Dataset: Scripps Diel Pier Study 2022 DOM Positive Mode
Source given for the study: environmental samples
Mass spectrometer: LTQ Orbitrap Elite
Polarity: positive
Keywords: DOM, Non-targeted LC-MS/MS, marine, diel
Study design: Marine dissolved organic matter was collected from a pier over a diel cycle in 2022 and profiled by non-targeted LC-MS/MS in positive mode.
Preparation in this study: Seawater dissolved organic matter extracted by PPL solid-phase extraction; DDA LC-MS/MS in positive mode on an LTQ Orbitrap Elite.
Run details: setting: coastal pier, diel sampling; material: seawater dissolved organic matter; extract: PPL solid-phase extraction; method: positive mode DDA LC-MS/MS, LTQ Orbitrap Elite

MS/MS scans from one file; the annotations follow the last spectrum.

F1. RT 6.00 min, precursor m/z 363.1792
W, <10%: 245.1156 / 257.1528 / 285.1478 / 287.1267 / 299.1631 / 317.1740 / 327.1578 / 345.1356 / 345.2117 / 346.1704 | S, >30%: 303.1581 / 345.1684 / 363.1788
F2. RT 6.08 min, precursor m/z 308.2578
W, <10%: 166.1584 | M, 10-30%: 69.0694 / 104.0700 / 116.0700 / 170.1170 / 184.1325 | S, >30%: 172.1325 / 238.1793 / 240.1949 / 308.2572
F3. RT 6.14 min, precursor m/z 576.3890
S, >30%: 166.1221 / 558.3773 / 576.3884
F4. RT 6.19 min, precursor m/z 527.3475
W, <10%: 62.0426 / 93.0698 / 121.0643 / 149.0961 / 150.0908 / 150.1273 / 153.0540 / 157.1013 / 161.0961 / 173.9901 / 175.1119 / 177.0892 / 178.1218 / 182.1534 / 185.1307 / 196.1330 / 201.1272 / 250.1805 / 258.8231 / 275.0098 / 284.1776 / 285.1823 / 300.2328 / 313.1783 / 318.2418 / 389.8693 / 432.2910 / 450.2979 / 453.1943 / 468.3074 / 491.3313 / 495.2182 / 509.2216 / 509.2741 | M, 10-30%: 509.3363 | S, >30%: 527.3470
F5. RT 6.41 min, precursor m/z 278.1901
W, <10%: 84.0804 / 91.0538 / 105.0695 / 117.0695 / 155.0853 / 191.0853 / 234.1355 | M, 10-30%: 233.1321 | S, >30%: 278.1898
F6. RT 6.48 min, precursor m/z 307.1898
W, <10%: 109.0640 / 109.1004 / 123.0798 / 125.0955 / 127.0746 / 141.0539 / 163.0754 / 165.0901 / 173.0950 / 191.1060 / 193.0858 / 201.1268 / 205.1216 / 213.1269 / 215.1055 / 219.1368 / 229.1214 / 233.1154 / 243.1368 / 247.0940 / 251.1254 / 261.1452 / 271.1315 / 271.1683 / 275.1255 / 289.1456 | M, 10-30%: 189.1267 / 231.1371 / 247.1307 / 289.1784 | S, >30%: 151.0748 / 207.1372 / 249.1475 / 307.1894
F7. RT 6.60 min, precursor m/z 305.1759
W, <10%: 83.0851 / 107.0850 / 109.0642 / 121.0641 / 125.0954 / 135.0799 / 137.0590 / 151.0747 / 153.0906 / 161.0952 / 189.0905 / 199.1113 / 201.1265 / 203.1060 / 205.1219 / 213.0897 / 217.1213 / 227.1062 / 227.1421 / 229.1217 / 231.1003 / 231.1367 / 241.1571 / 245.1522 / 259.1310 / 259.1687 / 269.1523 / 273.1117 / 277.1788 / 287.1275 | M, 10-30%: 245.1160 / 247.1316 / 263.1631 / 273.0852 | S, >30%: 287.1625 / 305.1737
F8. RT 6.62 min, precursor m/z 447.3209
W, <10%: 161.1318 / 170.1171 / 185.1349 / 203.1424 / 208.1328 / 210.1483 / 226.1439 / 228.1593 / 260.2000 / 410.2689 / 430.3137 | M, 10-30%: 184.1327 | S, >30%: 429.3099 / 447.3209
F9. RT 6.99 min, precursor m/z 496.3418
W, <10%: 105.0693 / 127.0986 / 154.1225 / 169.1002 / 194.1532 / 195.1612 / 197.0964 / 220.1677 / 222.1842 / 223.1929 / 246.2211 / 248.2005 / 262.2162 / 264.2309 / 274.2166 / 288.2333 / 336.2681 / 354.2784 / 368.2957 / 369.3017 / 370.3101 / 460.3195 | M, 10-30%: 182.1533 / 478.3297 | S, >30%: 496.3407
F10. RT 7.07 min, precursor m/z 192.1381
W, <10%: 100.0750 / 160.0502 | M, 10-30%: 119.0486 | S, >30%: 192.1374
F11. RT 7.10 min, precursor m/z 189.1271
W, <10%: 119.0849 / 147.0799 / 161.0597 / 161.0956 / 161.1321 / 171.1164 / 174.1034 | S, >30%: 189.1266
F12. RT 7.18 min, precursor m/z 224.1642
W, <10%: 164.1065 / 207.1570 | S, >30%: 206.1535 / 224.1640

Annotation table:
F1 (363.1792): Ion C20H27O6+, likely [M+H]+ of C20H26O6; structure open.
Peaks:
  245.1156 C15H17O3+
  257.1528 C17H21O2+
  285.1478 C18H21O3+
  287.1267 C17H19O4+
  299.1631 C19H23O3+
  303.1581 C18H23O4+
  317.1740 C19H25O4+
  327.1578 C20H23O4+
  345.1684 C20H25O5+
  363.1788 C20H27O6+ precursor
F2 (308.2578): The ion is C19H34NO2+.
Peaks:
  69.0694 C5H9+
  104.0700 C4H10NO2+
  116.0700 C5H10NO2+
  166.1584 C11H20N+
  170.1170 C9H16NO2+
  172.1325 C9H18NO2+
  184.1325 C10H18NO2+
  238.1793 C14H24NO2+
  240.1949 C14H26NO2+
  308.2572 C19H34NO2+ precursor
F3 (576.3890): Best ion formula, uncertain: C33H54NO7+.
Peaks:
  166.1221 C10H16NO+
  558.3773 C33H52NO6+
  576.3884 C33H54NO7+ precursor
F4 (527.3475): The ion is C31H47N2O5+.
Peaks:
  93.0698 C7H9+
  121.0643 C8H9O+
  149.0961 C10H13O+
  150.0908 C9H12NO+
  150.1273 C10H16N+
  153.0540 C8H9O3+
  157.1013 C12H13+
  161.0961 C11H13O+
  177.0892 C11H13O2+
  178.1218 C11H16NO+
  182.1534 C11H20NO+
  185.1307 C14H17+
  196.1330 C11H18NO2+
  201.1272 C14H17O+
  313.1783 C20H25O3+
  318.2418 C20H32NO2+
  450.2979 C29H40NO3+
  468.3074 C29H42NO4+
  509.3363 C31H45N2O4+
  527.3470 C31H47N2O5+ precursor
F5 (278.1901): The ion is C20H24N+. Class: Dibenzocycloheptenes.
Peaks:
  84.0804 C5H10N+
  91.0538 C7H7+
  105.0695 C8H9+
  117.0695 C9H9+
  155.0853 C12H11+
  191.0853 C15H11+
  233.1321 C18H17+
  278.1898 C20H24N+ precursor
F6 (307.1898): The ion is C18H27O4+.
Peaks:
  109.0640 C7H9O+
  109.1004 C8H13+
  123.0798 C8H11O+
  125.0955 C8H13O+
  127.0746 C7H11O2+
  141.0539 C7H9O3+
  151.0748 C9H11O2+
  163.0754 C10H11O2+
  165.0901 C10H13O2+
  173.0950 C12H13O+
  189.1267 C13H17O+
  191.1060 C12H15O2+
  193.0858 C11H13O3+
  201.1268 C14H17O+
  205.1216 C13H17O2+
  207.1372 C13H19O2+
  213.1269 C15H17O+
  219.1368 C14H19O2+
  229.1214 C15H17O2+
  231.1371 C15H19O2+
  233.1154 C14H17O3+
  243.1368 C16H19O2+
  247.1307 C15H19O3+
  249.1475 C15H21O3+
  271.1683 C18H23O2+
  289.1784 C18H25O3+
  307.1894 C18H27O4+ precursor
F7 (305.1759): The ion is C18H25O4+.
Peaks:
  83.0851 C6H11+
  107.0850 C8H11+
  109.0642 C7H9O+
  121.0641 C8H9O+
  125.0954 C8H13O+
  135.0799 C9H11O+
  137.0590 C8H9O2+
  151.0747 C9H11O2+
  153.0906 C9H13O2+
  161.0952 C11H13O+
  189.0905 C12H13O2+
  199.1113 C14H15O+
  201.1265 C14H17O+
  203.1060 C13H15O2+
  205.1219 C13H17O2+
  217.1213 C14H17O2+
  227.1062 C15H15O2+
  227.1421 C16H19O+
  229.1217 C15H17O2+
  231.1003 C14H15O3+
  231.1367 C15H19O2+
  241.1571 C17H21O+
  245.1160 C15H17O3+
  245.1522 C16H21O2+
  247.1316 C15H19O3+
  259.1310 C16H19O3+
  259.1687 C17H23O2+
  263.1631 C16H23O3+
  269.1523 C18H21O2+
  277.1788 C17H25O3+
  287.1625 C18H23O3+
  305.1737 C18H25O4+ precursor
F8 (447.3209): The ion is C26H43N2O4+.
Peaks:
  161.1318 C12H17+
  170.1171 C9H16NO2+
  184.1327 C10H18NO2+
  203.1424 C14H19O+
  208.1328 C12H18NO2+
  210.1483 C12H20NO2+
  260.2000 C17H26NO+
  429.3099 C26H41N2O3+
  447.3209 C26H43N2O4+ precursor
F9 (496.3418): The ion is C31H46NO4+.
Peaks:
  105.0693 C8H9+
  154.1225 C9H16NO+
  169.1002 C13H13+
  182.1533 C11H20NO+
  194.1532 C12H20NO+
  220.1677 C14H22NO+
  222.1842 C14H24NO+
  246.2211 C17H28N+
  248.2005 C16H26NO+
  262.2162 C17H28NO+
  264.2309 C17H30NO+
  336.2681 C24H34N+
  354.2784 C24H36NO+
  369.3017 C25H39NO+•
  460.3195 C31H42NO2+
  478.3297 C31H44NO3+
  496.3407 C31H46NO4+ precursor
F10 (192.1381): The ion is C12H18NO+. Class: Benzene and substituted derivatives.
Peaks:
  100.0750 C5H10NO+
  119.0486 C8H7O+
  192.1374 C12H18NO+ precursor
F11 (189.1271): The ion is C13H17O+.
Peaks:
  119.0849 C9H11+
  147.0799 C10H11O+
  161.0956 C11H13O+
  161.1321 C12H17+
  171.1164 C13H15+
  174.1034 C12H14O+•
  189.1266 C13H17O+ precursor
F12 (224.1642): Ion C13H22NO2+, likely [M+H]+ of C13H21NO2; structure open.
Peaks:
  164.1065 C10H14NO+
  206.1535 C13H20NO+
  224.1640 C13H22NO2+ precursor
